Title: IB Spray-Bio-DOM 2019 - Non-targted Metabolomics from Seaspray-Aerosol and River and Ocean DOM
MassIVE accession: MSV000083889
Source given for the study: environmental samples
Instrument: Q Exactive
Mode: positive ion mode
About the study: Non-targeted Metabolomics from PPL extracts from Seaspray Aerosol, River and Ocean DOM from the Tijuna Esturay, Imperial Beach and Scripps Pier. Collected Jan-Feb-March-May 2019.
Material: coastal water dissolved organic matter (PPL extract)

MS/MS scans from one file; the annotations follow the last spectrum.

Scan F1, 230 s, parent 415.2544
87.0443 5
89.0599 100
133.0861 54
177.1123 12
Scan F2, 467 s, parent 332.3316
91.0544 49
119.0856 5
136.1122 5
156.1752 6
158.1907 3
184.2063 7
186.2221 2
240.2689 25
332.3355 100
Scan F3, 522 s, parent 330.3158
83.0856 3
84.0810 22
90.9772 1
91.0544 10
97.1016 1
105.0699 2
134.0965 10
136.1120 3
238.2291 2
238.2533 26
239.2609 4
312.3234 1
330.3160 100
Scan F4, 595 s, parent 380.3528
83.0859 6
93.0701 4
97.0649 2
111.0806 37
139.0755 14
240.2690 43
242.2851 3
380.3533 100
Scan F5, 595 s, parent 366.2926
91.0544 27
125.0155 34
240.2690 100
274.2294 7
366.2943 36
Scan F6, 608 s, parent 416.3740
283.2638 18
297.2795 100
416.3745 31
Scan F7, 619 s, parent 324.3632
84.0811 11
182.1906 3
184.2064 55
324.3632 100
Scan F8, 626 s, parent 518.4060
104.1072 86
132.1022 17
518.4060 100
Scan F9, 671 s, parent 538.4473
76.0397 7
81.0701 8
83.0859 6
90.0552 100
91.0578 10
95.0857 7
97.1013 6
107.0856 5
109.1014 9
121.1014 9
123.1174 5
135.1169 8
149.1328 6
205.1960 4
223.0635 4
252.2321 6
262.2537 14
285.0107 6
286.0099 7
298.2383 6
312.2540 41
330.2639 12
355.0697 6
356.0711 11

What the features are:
F1 (415.2544): Ion formula C18H39O10+; adduct and structure open. Class: Organooxygen compounds.
F2 (332.3316): Unknown.
F3 (330.3158): Ion formula C23H40N+; adduct and structure open. Class: Benzene and substituted derivatives.
F4 (380.3528): Ion formula C24H46NO2+; adduct and structure open.
F5 (366.2926): Main product ions: 240.2690 C16H34N+, 125.0155 C7H6Cl+, 91.0544 C7H7+. Ion formula C23H41ClN+; adduct and structure open. Class: Benzene and substituted derivatives.
Ranked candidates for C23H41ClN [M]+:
- CCCCCCCCCCCCCC[N+](C)(CCl)Cc1ccccc1 (in silico) (14%)
- CCCCCCCCCCCCCC[N+](C)(C)C(Cl)c1ccccc1 (in silico) (4%)
- none of these (82%)
F6 (416.3740): Ion formula C24H50NO4+; adduct and structure open. Class: Fatty Acyls.
F7 (324.3632): Ion formula C22H46N+; adduct and structure open.
F8 (518.4060): Main product ions: 132.1022 C6H14NO2+, 104.1072 C5H14NO+. Ion formula C28H56NO7+; adduct and structure open.
F9 (538.4473): Assigned ions: 312.2540 C18H34NO3+, 90.0552 C3H8NO2+. Likely formula C32H59NO5 ([M+H]+, ion C32H60NO5+). Class: Carboxylic acids and derivatives.
